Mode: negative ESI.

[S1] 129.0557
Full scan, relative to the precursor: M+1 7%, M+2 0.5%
MZ=67.967 | i=82; MZ=69.034 | i=86 | assignment=C4H5O- (loss of C2H4O2); MZ=85.066 | i=999 | assignment=C5H9O- (loss of CO2); MZ=87.045 | i=191 | assignment=C4H7O2- (loss of C2H2O); MZ=88.040 | i=96
Best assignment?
Likely formula C6H10O3 ([M-H]-, ion C6H9O3-). Confidence 0.92. Elutes at 941 s. Energy setting: 25.
Structure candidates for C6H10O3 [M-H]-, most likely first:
3-Oxohexanoic acid, CCCC(=O)CC(=O)O: 28%
2-ethyl-3-hydroxybut-3-enoic acid, C=C(O)C(CC)C(=O)O: 9%
other: 63%

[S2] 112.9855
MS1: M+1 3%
MZ=68.995 | i=999 | assignment=CF3- (loss of CO2); MZ=78.980 | i=35; MZ=94.108 | i=44; MZ=112.985 | i=73 | assignment=C2F3O2- (precursor)
What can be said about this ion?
Likely formula C2HF3O2 ([M-H]-, ion C2F3O2-). Class: Carboxylic acids and derivatives. Confidence 0.98. Elutes at 1022 s. Energy setting: 25.
Structure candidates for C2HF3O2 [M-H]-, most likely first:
Trifluoroacetic acid, O=C(O)C(F)(F)F: 49%
2,2-difluoro-2-hydroxyacetyl fluoride, O=C(F)C(O)(F)F: 10%
difluoromethyl carbonofluoridate, O=C(F)OC(F)F: 5%
other: 36%

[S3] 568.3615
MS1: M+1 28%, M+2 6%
MZ=202.079 | i=561; MZ=202.101 | i=55; MZ=202.107 | i=28; MZ=202.115 | i=21; MZ=202.888 | i=25
MZ=224.069 | i=93 | assignment=C7H15NO5P-; MZ=242.080 | i=27; MZ=283.264 | i=999 | assignment=C18H35O2-; MZ=284.268 | i=113; MZ=508.342 | i=127 | assignment=C25H51NO7P- (loss of C2H4O2)
Identity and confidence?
Lipid: LPC 18:0 (C26H54NO7P, [M+HCOO]-). Branching and the place of the chain on the backbone are not determined. Elutes at 1477 s. Energy setting: 25.

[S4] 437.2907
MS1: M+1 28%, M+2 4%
MZ=202.079 | i=417; MZ=202.101 | i=49; MZ=202.108 | i=21; MZ=391.286 | i=999 | assignment=C24H39O4- (loss of CH2O2); MZ=392.289 | i=201
MZ=437.291 | i=24 | assignment=C25H41O6- (precursor)
What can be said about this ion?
Ion formula C25H41O6-; adduct and structure open. Confidence 0.98. Elutes at 1217 s. Energy setting: 25.

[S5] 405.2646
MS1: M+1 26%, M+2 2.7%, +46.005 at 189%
MZ=202.079 | i=479; MZ=202.101 | i=58; MZ=202.107 | i=23; MZ=202.114 | i=22; MZ=361.274 | i=26 | assignment=C23H37O3- (loss of CO2)
MZ=405.265 | i=999 | assignment=C24H37O5- (precursor)
What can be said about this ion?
Likely formula C24H38O5 ([M-H]-, ion C24H37O5-). Confidence 0.96. Elutes at 1092 s. Energy setting: 25.
Structure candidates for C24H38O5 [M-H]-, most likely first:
7-Ketodeoxycholic acid, CC(CCC(=O)O)C1CCC2C3C(=O)CC4CC(O)CCC4(C)C3CC(O)C12C: 18%
other: 82%

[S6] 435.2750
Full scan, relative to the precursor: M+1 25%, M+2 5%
MZ=202.019 | i=28; MZ=202.043 | i=33; MZ=202.079 | i=999; MZ=202.101 | i=93; MZ=202.108 | i=58
MZ=202.887 | i=29; MZ=389.270 | i=589 | assignment=C24H37O4- (loss of CH2O2); MZ=390.273 | i=119
Which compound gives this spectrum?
Ion formula C25H39O6-; adduct and structure open. Class: Steroids and steroid derivatives. Confidence 0.90. Elutes at 1244 s. Energy setting: 25.

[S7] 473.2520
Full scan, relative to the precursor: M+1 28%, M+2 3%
MZ=202.079 | i=999; MZ=202.101 | i=117; MZ=202.107 | i=52; MZ=202.114 | i=31; MZ=202.889 | i=34
MZ=405.265 | i=326 | assignment=C24H37O5- (loss of CHNaO2); MZ=406.268 | i=46; MZ=473.253 | i=430 | assignment=C25H38NaO7- (precursor)
Best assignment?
Ion formula C25H38NaO7-; adduct and structure open. This ion alone may not settle the call. Confidence 0.91. Elutes at 1039 s. Energy setting: 25.

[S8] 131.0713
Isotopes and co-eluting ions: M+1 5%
MZ=69.034 | i=76 | assignment=C4H5O- (loss of C2H6O2); MZ=71.921 | i=63; MZ=85.065 | i=999 | assignment=C5H9O- (loss of CH2O2); MZ=87.045 | i=87 | assignment=C4H7O2- (loss of C2H4O); MZ=93.961 | i=59
MZ=131.071 | i=971 | assignment=C6H11O3- (precursor)
Identity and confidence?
Ion formula C6H11O3-; adduct and structure open. Confidence 1.00. Elutes at 889 s. Energy setting: 25.

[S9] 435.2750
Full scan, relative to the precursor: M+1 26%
MZ=202.079 | i=999; MZ=202.101 | i=119; MZ=202.108 | i=64; MZ=202.889 | i=23; MZ=389.270 | i=784 | assignment=C24H37O4- (loss of CH2O2)
MZ=389.300 | i=22; MZ=390.273 | i=421; MZ=391.280 | i=62
What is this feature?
Ion formula C25H39O6-; adduct and structure open. Confidence 0.90. Elutes at 1154 s. Energy setting: 25.

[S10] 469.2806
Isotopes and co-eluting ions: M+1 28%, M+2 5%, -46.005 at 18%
MZ=202.079 | i=999; MZ=202.101 | i=101; MZ=202.108 | i=64; MZ=202.120 | i=29; MZ=202.888 | i=34
MZ=423.275 | i=582 | assignment=C24H39O6- (loss of CH2O2); MZ=424.279 | i=381; MZ=425.281 | i=43
What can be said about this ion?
Ion formula C25H41O8-; adduct and structure open. Confidence 0.98. Elutes at 970 s. Energy setting: 25.

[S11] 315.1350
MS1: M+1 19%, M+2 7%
MZ=202.050 | i=87 | assignment=C11H8NO3- (loss of C6H11NO); MZ=202.079 | i=999; MZ=202.101 | i=103; MZ=202.114 | i=34; MZ=202.888 | i=23
MZ=287.141 | i=36; MZ=315.135 | i=144 | assignment=C17H19N2O4- (precursor)
What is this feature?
C17H19N2O4- fits the precursor and fragments; [M-H]- of C17H20N2O4. Structure not assigned. Elutes at 997 s. Energy setting: 25.

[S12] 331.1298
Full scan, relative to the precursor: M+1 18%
MZ=150.936 | i=20; MZ=201.071 | i=21; MZ=202.050 | i=83 | assignment=C11H8NO3- (loss of C6H11NO2); MZ=202.079 | i=999; MZ=202.101 | i=101
MZ=202.114 | i=24; MZ=212.108 | i=28; MZ=240.091 | i=29; MZ=255.114 | i=177 | assignment=C15H15N2O2- (loss of C2H4O3)
Identity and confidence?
Formula C17H20N2O5 ([M-H]-), rings plus double bonds: 9. No structure assigned. Elutes at 908 s. Energy setting: 25.

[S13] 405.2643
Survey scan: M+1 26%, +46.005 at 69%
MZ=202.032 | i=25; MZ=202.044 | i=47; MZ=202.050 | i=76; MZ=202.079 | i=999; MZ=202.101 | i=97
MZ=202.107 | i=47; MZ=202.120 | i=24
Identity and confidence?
Likely formula C24H38O5 ([M-H]-, ion C24H37O5-). Confidence 0.96. Elutes at 1001 s. Energy setting: 25.
Structure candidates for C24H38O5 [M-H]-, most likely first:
7-Ketodeoxycholic acid, CC(CCC(=O)O)C1CCC2C3C(=O)CC4CC(O)CCC4(C)C3CC(O)C12C: 18%
other: 82%

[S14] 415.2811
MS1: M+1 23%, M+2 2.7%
MZ=74.024 | i=99 | assignment=C2H4NO2-; MZ=87.056 | i=98 | assignment=C3H7N2O-; MZ=99.056 | i=173 | assignment=C4H7N2O-; MZ=129.067 | i=130 | assignment=C5H9N2O2-; MZ=141.067 | i=305 | assignment=C6H9N2O2-
MZ=159.077 | i=71 | assignment=C6H11N2O3-; MZ=173.057 | i=256 | assignment=C6H9N2O4-; MZ=202.079 | i=495; MZ=385.271 | i=305 | assignment=C20H37N2O5- (loss of CH2O); MZ=415.282 | i=999 | assignment=C21H39N2O6- (precursor)
Identity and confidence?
Likely formula C21H40N2O6 ([M-H]-, ion C21H39N2O6-). Confidence 0.96. Elutes at 1353 s. Energy setting: 25.
Structure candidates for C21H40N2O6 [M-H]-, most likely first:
CCCCCCCCCCCCCC(O)CC(=O)NCC(=O)NC(CO)C(=O)O (in silico): 15%
CC(C)CCCCCCCCCCC(O)CC(=O)NCC(=O)NC(CO)C(=O)O (in silico): 3%
other: 82%

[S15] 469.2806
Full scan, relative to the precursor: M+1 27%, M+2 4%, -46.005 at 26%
MZ=202.079 | i=301; MZ=202.101 | i=36; MZ=423.276 | i=999 | assignment=C24H39O6- (loss of CH2O2); MZ=424.279 | i=204
Annotation?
Ion formula C25H41O8-; adduct and structure open. Confidence 0.98. Elutes at 932 s. Energy setting: 25.

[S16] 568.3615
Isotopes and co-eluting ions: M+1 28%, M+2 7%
MZ=202.050 | i=94 | assignment=C11H8NO3-; MZ=202.079 | i=999; MZ=202.101 | i=101; MZ=202.114 | i=34; MZ=283.265 | i=216 | assignment=C18H35O2-
MZ=284.268 | i=20; MZ=508.342 | i=152; MZ=509.346 | i=24; MZ=568.364 | i=38 | assignment=C27H55NO9P- (precursor)
Annotation?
lysophosphatidylcholine; LPC 18:0; C26H54NO7P; [M+HCOO]-. The spectrum gives chain length, not branching or attachment site. Elutes at 1447 s. Energy setting: 25.

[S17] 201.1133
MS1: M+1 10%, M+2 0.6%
MZ=57.034 | i=44 | assignment=C3H5O- (loss of C7H12O3); MZ=63.986 | i=31; MZ=71.931 | i=31; MZ=111.081 | i=54 | assignment=C7H11O- (loss of C3H6O3); MZ=116.999 | i=31
MZ=139.113 | i=999 | assignment=C9H15O- (loss of CH2O3); MZ=183.103 | i=158 | assignment=C10H15O3- (loss of H2O); MZ=201.113 | i=909 | assignment=C10H17O4- (precursor)
Identity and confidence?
Likely formula C10H18O4 ([M-H]-, ion C10H17O4-). Confidence 0.89. Elutes at 946 s. Energy setting: 25.
Structure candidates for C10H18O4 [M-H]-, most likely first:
Sebacic acid, O=C(O)CCCCCCCCC(=O)O: 15%
other: 85%

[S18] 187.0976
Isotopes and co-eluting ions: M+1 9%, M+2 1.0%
MZ=57.034 | i=25 | assignment=C3H5O- (loss of C6H10O3); MZ=97.066 | i=108 | assignment=C6H9O- (loss of C3H6O3); MZ=123.081 | i=52 | assignment=C8H11O- (loss of CH2O2 + H2O); MZ=125.097 | i=999 | assignment=C8H13O- (loss of CH2O3); MZ=143.108 | i=21 | assignment=C8H15O2- (loss of CO2)
MZ=187.098 | i=718 | assignment=C9H15O4- (precursor)
What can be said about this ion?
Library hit: Azelaic acid; C9H16O4; [M-H]-; O=C(O)CCCCCCCC(=O)O. Isomers are not excluded. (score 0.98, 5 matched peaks). Elutes at 895 s. Energy setting: 25.

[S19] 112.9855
MZ=56.952 | i=40; MZ=68.995 | i=999 | assignment=CF3- (loss of CO2); MZ=73.909 | i=38; MZ=112.985 | i=64 | assignment=C2F3O2- (precursor)
Identity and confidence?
Likely formula C2HF3O2 ([M-H]-, ion C2F3O2-). Class: Carboxylic acids and derivatives. Confidence 0.98. Elutes at 887 s. Energy setting: 25.
Structure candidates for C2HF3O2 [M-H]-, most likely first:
Trifluoroacetic acid, O=C(O)C(F)(F)F: 50%
2,2-difluoro-2-hydroxyacetyl fluoride, O=C(F)C(O)(F)F: 10%
difluoromethyl carbonofluoridate, O=C(F)OC(F)F: 5%
other: 35%

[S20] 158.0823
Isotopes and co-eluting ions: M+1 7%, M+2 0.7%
MZ=90.923 | i=67; MZ=98.015 | i=79; MZ=108.892 | i=67; MZ=114.092 | i=237 | assignment=C6H12NO- (loss of CO2); MZ=116.071 | i=134 | assignment=C5H10NO2- (loss of C2H2O)
MZ=130.087 | i=88 | assignment=C6H12NO2- (loss of CO); MZ=158.082 | i=999 | assignment=C7H12NO3- (precursor)
Which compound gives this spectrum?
Likely formula C7H13NO3 ([M-H]-, ion C7H12NO3-). Confidence 0.94. Elutes at 2184 s. Energy setting: 25.
Structure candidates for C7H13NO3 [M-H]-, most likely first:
2-formamido-4-methylpentanoic acid, CC(C)CC(NC=O)C(=O)O: 9%
2-formamido-3-methylpentanoic acid, CCC(C)C(NC=O)C(=O)O: 9%
3-amino-5-methyl-2-oxohexanoic acid, CC(C)CC(N)C(=O)C(=O)O: 9%
2-[formyl(methyl)amino]pentanoic acid, CCCC(C(=O)O)N(C)C=O: 5%
other: 68%

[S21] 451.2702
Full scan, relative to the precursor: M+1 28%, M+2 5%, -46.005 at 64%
MZ=202.079 | i=35; MZ=405.264 | i=999 | assignment=C24H37O5- (loss of CH2O2); MZ=406.268 | i=212
Identity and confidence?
Ion formula C25H39O7-; adduct and structure open. Confidence 0.93. Elutes at 1039 s. Energy setting: 25.

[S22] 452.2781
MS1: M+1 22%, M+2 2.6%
MZ=196.038 | i=115 | assignment=C5H11NO5P-; MZ=202.050 | i=80; MZ=202.079 | i=956; MZ=202.101 | i=107; MZ=202.107 | i=36
MZ=202.114 | i=41; MZ=202.888 | i=28; MZ=214.049 | i=28; MZ=255.233 | i=999 | assignment=C16H31O2- (loss of C5H12NO5P); MZ=256.237 | i=161
What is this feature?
lysophosphatidylethanolamine; LPE 16:0; C21H44NO7P; [M-H]-. The spectrum gives chain length, not branching or attachment site. Elutes at 1316 s. Energy setting: 25.

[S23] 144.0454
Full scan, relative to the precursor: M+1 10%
MZ=116.050 | i=15 | assignment=C8H6N- (loss of CO); MZ=126.035 | i=8; MZ=144.045 | i=999 | assignment=C9H6NO- (precursor)
Identity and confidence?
Likely formula C9H7NO ([M-H]-, ion C9H6NO-). Confidence 0.98. Elutes at 912 s. Energy setting: 25.
Structure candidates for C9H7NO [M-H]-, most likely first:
Indole-3-carboxaldehyde, O=Cc1c[nH]c2ccccc12: 16%
Benzoylacetonitrile, N#CCC(=O)c1ccccc1: 8%
other: 76%

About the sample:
Organism: Homo sapiens
Instrument: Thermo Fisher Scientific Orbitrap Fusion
Material: infant stool
Extract: methanol
Clinical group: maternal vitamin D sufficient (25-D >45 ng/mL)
Sample metadata: sample source: Infant Stool MS Ionization; chromatography: Reversed phase; Phenomenex Luna C18 (100 mm x 1 mm, 3-micron, 100 angstrom Pore); vitamin d status: High
Dataset: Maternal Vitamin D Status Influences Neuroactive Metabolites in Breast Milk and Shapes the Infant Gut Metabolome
